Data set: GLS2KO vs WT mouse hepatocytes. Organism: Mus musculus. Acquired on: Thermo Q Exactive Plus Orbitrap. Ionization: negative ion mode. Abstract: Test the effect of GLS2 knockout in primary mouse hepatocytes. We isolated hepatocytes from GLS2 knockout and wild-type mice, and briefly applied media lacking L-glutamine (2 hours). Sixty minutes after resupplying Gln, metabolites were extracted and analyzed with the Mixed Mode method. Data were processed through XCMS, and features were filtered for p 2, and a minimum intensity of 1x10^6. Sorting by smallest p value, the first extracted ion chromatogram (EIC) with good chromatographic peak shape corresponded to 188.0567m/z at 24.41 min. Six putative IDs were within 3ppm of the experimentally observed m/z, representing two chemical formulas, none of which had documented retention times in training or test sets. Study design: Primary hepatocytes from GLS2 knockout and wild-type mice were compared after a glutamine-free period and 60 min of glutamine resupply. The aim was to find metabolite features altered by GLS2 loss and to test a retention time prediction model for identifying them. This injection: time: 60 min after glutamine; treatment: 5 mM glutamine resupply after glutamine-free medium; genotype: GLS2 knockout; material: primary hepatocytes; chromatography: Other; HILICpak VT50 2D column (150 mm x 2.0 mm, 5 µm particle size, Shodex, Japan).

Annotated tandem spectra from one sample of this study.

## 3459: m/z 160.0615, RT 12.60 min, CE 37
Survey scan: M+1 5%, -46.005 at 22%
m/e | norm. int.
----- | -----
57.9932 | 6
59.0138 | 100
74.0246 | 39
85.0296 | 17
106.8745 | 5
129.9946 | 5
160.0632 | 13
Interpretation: Composition C6H10NO4-; not identified further. (p = 1.00).
Assigned peaks: 57.9932 CNO2- | 59.0138 C2H3O2- | 74.0246 C2H4NO2- | 85.0296 C4H5O2- | 160.0632 C6H10NO4- precursor

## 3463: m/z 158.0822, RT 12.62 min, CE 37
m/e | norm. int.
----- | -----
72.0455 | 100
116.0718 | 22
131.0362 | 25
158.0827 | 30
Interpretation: Ion C7H12NO3-, likely [M-H]- of C7H13NO3; structure open. (p = 0.98).
Assigned peaks: 72.0455 C3H6NO- | 116.0718 C5H10NO2- | 158.0827 C7H12NO3- precursor

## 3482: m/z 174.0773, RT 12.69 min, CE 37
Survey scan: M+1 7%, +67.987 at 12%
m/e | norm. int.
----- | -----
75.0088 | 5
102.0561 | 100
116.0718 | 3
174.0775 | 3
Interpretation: Ion C7H12NO4-, likely [M-H]- of C7H13NO4; structure open. Class: Carboxylic acids and derivatives. (p = 0.98).
Assigned peaks: 75.0088 C2H3O3- | 102.0561 C4H8NO2- | 174.0775 C7H12NO4- precursor

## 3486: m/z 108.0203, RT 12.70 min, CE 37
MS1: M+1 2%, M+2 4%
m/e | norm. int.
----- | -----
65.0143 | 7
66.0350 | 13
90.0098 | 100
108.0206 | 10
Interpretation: Ion C4H2N3O-, likely [M-H]- of C4H3N3O; structure open. (p = 0.98).
Structure candidates for C4H3N3O [M-H]-, most likely first: 20% 2-[amino(hydroxy)methylidene]propanedinitrile, N#CC(C#N)=C(N)O | 11% N#CCC(C#N)=NO (in silico) | 7% 2-[(hydroxyamino)methylidene]propanedinitrile, N#CC(C#N)=CNO | 62% not listed
Assigned peaks: 65.0143 C3HN2- | 90.0098 C4N3- | 108.0206 C4H2N3O- precursor

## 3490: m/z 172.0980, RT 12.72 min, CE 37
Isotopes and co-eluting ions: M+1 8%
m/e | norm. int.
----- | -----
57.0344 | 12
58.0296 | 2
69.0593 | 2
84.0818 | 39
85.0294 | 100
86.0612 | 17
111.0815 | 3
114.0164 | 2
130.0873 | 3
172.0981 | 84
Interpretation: Ion C8H14NO3-, likely [M-H]- of C8H15NO3; structure open. (p = 0.99).
Structure candidates for C8H15NO3 [M-H]-, most likely first: 33% CC(C)(C(=O)O)N1CCOCC1 | 67% not listed
Assigned peaks: 57.0344 C3H5O- | 84.0818 C5H10N- | 85.0294 C4H5O2- | 86.0612 C4H8NO- | 172.0981 C8H14NO3- precursor

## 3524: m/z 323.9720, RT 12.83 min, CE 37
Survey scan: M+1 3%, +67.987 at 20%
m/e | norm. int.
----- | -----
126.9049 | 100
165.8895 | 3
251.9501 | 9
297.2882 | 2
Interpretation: Not annotated.

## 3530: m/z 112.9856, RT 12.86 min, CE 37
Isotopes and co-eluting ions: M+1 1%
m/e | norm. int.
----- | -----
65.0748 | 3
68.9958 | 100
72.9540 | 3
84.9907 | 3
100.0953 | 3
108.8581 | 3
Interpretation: Composition C2F3O2-; not identified further. May be an in-source fragment. (p = 0.98).
Assigned peaks: 68.9958 CF3-

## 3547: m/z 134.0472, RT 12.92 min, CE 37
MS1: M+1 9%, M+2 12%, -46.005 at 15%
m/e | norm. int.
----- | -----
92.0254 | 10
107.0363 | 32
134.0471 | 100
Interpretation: Composition C5H4N5-; not identified further. (p = 1.00).
Assigned peaks: 92.0254 C4H2N3- | 107.0363 C4H3N4- | 134.0471 C5H4N5- precursor

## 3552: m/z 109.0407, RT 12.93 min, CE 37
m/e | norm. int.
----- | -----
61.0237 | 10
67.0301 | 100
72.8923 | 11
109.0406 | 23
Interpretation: Ion C5H5N2O-, likely [M-H]- of C5H6N2O; structure open. (p = 0.99).
Structure candidates for C5H6N2O [M-H]-, most likely first: 34% 1-Acetylimidazole, CC(=O)n1ccnc1 | 66% not listed
Assigned peaks: 67.0301 C3H3N2- | 109.0406 C5H5N2O- precursor

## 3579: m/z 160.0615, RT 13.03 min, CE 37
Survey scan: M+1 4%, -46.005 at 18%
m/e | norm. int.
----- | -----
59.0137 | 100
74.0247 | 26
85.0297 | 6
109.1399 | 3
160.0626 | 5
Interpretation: Composition C6H10NO4-; not identified further. (p = 1.00).
Assigned peaks: 59.0137 C2H3O2- | 74.0247 C2H4NO2- | 85.0297 C4H5O2- | 160.0626 C6H10NO4- precursor

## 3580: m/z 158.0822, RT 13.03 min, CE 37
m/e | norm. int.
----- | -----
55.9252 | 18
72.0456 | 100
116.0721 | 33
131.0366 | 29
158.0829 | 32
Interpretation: Ion C7H12NO3-, likely [M-H]- of C7H13NO3; structure open. (p = 0.96).
Assigned peaks: 72.0456 C3H6NO- | 116.0721 C5H10NO2- | 158.0829 C7H12NO3- precursor

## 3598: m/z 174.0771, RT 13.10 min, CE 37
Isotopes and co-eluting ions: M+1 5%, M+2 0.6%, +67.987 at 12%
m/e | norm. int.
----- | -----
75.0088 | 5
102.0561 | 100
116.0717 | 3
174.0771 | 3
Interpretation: Ion C7H12NO4-, likely [M-H]- of C7H13NO4; structure open. Class: Carboxylic acids and derivatives. (p = 0.98).
Assigned peaks: 75.0088 C2H3O3- | 102.0561 C4H8NO2- | 174.0771 C7H12NO4- precursor

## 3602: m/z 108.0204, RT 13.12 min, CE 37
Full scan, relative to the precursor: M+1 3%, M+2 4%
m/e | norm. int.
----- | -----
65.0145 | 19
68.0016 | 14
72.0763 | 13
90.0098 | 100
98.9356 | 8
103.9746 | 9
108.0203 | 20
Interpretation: Ion C4H2N3O-, likely [M-H]- of C4H3N3O; structure open. (p = 0.94).
Structure candidates for C4H3N3O [M-H]-, most likely first: 20% 2-[amino(hydroxy)methylidene]propanedinitrile, N#CC(C#N)=C(N)O | 11% N#CCC(C#N)=NO (in silico) | 7% 2-[(hydroxyamino)methylidene]propanedinitrile, N#CC(C#N)=CNO | 62% not listed
Assigned peaks: 65.0145 C3HN2- | 68.0016 C2N2O-• | 90.0098 C4N3- | 108.0203 C4H2N3O- precursor

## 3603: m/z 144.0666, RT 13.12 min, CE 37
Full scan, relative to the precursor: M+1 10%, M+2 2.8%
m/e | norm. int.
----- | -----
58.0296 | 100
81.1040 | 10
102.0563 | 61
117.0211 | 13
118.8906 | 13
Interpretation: Ion C6H10NO3-, likely [M-H]- of C6H11NO3; structure open. (p = 0.99).
Structure candidates for C6H11NO3 [M-H]-, most likely first: 31% 4-acetamidobutanoate, CC(=O)NCCCC(=O)O | 12% 3-acetamidobutanoic acid, CC(=O)NC(C)CC(=O)O | 6% 2-acetamidobutanoic acid, CCC(NC(C)=O)C(=O)O | 51% not listed
Assigned peaks: 58.0296 C2H4NO- | 102.0563 C4H8NO2-

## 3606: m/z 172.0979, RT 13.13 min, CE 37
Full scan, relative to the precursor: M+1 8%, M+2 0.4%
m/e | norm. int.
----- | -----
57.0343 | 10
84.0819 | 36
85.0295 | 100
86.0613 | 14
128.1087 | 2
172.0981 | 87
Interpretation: Ion C8H14NO3-, likely [M-H]- of C8H15NO3; structure open. (p = 0.99).
Structure candidates for C8H15NO3 [M-H]-, most likely first: 33% CC(C)(C(=O)O)N1CCOCC1 | 67% not listed
Assigned peaks: 57.0343 C3H5O- | 84.0819 C5H10N- | 85.0295 C4H5O2- | 86.0613 C4H8NO- | 172.0981 C8H14NO3- precursor

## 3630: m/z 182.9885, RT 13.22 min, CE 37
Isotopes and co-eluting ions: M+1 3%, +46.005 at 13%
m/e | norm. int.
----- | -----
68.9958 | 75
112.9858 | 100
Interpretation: Composition C3HF6O2-; not identified further. (p = 0.96).
Assigned peaks: 68.9958 CF3- | 112.9858 C2F3O2-

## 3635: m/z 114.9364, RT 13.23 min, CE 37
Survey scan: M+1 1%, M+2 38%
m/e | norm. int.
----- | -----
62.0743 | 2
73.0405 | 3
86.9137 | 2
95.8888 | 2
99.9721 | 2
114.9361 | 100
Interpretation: Not annotated.

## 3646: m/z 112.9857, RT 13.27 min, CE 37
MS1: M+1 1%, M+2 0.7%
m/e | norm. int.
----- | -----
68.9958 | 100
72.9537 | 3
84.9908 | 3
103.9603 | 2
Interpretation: Composition C2F3O2-; not identified further. May be an in-source fragment. (p = 0.98).
Assigned peaks: 68.9958 CF3-

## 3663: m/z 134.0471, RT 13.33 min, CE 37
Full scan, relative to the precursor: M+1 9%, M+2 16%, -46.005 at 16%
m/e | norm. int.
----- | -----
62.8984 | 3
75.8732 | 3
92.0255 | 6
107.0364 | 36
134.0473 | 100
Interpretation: Composition C5H4N5-; not identified further. (p = 1.00).
Assigned peaks: 92.0255 C4H2N3- | 107.0364 C4H3N4- | 134.0473 C5H4N5- precursor

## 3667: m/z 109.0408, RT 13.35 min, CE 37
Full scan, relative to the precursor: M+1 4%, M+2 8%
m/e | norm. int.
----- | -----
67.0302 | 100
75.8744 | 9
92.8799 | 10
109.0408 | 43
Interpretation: Ion C5H5N2O-, likely [M-H]- of C5H6N2O; structure open. (p = 0.98).
Structure candidates for C5H6N2O [M-H]-, most likely first: 16% 1-Acetylimidazole, CC(=O)n1ccnc1 | 4% 1-(2H-imidazol-2-yl)ethanone, CC(=O)C1N=CC=N1 | 80% not listed
Assigned peaks: 67.0302 C3H3N2- | 109.0408 C5H5N2O- precursor

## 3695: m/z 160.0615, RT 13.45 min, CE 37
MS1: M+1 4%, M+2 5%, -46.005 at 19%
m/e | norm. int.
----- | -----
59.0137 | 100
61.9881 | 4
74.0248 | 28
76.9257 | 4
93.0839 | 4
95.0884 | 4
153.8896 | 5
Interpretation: Composition C6H10NO4-; not identified further. (p = 1.00).
Assigned peaks: 59.0137 C2H3O2- | 74.0248 C2H4NO2-

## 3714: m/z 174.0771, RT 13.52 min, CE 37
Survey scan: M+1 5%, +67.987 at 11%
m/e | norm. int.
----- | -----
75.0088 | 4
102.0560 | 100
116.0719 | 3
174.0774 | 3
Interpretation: Ion C7H12NO4-, likely [M-H]- of C7H13NO4; structure open. Class: Carboxylic acids and derivatives. (p = 0.98).
Assigned peaks: 75.0088 C2H3O3- | 102.0560 C4H8NO2- | 174.0774 C7H12NO4- precursor

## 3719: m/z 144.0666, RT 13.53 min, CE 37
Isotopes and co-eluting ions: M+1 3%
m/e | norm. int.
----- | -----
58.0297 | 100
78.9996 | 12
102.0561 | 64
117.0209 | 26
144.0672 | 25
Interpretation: Ion C6H10NO3-, likely [M-H]- of C6H11NO3; structure open. (p = 1.00).
Structure candidates for C6H11NO3 [M-H]-, most likely first: 31% 4-acetamidobutanoate, CC(=O)NCCCC(=O)O | 12% 3-acetamidobutanoic acid, CC(=O)NC(C)CC(=O)O | 6% 2-acetamidobutanoic acid, CCC(NC(C)=O)C(=O)O | 51% not listed
Assigned peaks: 58.0297 C2H4NO- | 102.0561 C4H8NO2- | 144.0672 C6H10NO3- precursor

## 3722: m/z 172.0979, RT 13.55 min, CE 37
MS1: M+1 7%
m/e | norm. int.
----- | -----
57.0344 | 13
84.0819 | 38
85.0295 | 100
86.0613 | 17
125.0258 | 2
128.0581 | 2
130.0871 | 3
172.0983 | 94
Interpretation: Ion C8H14NO3-, likely [M-H]- of C8H15NO3; structure open. (p = 0.99).
Structure candidates for C8H15NO3 [M-H]-, most likely first: 33% CC(C)(C(=O)O)N1CCOCC1 | 67% not listed
Assigned peaks: 57.0344 C3H5O- | 84.0819 C5H10N- | 85.0295 C4H5O2- | 86.0613 C4H8NO- | 172.0983 C8H14NO3- precursor

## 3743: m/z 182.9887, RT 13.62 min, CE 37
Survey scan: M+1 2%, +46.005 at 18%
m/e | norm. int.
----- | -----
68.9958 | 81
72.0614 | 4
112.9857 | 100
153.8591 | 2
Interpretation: Composition C3HF6O2-; not identified further. (p = 0.91).
Assigned peaks: 68.9958 CF3- | 112.9857 C2F3O2-

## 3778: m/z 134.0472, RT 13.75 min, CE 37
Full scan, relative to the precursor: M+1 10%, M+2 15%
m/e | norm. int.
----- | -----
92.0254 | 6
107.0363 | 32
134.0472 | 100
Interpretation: Composition C5H4N5-; not identified further. (p = 1.00).
Assigned peaks: 92.0254 C4H2N3- | 107.0363 C4H3N4- | 134.0472 C5H4N5- precursor

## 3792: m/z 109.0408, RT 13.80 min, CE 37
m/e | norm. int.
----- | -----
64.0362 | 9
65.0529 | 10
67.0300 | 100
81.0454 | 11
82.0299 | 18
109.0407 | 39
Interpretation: Ion C5H5N2O-, likely [M-H]- of C5H6N2O; structure open. (p = 0.99).
Structure candidates for C5H6N2O [M-H]-, most likely first: 41% 1-Acetylimidazole, CC(=O)n1ccnc1 | 12% Imidazole-4-acetaldehyde, O=CCc1c[nH]cn1 | 3% 1-(1H-imidazol-2-yl)ethenol, C=C(O)c1ncc[nH]1 | 44% not listed
Assigned peaks: 67.0300 C3H3N2- | 81.0454 C4H5N2- | 82.0299 C4H4NO- | 109.0407 C5H5N2O- precursor

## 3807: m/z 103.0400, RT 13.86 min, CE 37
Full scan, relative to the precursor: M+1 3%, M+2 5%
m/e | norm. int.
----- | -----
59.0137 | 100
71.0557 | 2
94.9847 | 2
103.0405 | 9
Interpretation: Composition C4H7O3-; not identified further. (p = 1.00).
Assigned peaks: 59.0137 C2H3O2- | 103.0405 C4H7O3- precursor

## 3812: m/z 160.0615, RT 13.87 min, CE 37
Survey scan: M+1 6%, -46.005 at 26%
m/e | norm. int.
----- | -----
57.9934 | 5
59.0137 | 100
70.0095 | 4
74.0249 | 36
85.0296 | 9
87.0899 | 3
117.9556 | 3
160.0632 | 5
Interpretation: Composition C6H10NO4-; not identified further. (p = 1.00).
Assigned peaks: 57.9934 CNO2- | 59.0137 C2H3O2- | 74.0249 C2H4NO2- | 85.0296 C4H5O2- | 160.0632 C6H10NO4- precursor

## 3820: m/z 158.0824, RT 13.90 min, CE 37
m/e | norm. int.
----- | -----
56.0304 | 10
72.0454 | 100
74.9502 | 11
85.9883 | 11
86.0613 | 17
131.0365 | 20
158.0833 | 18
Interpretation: Ion C7H12NO3-, likely [M-H]- of C7H13NO3; structure open. (p = 0.95).
Assigned peaks: 72.0454 C3H6NO- | 85.9883 C2NO3- | 86.0613 C4H8NO- | 158.0833 C7H12NO3- precursor
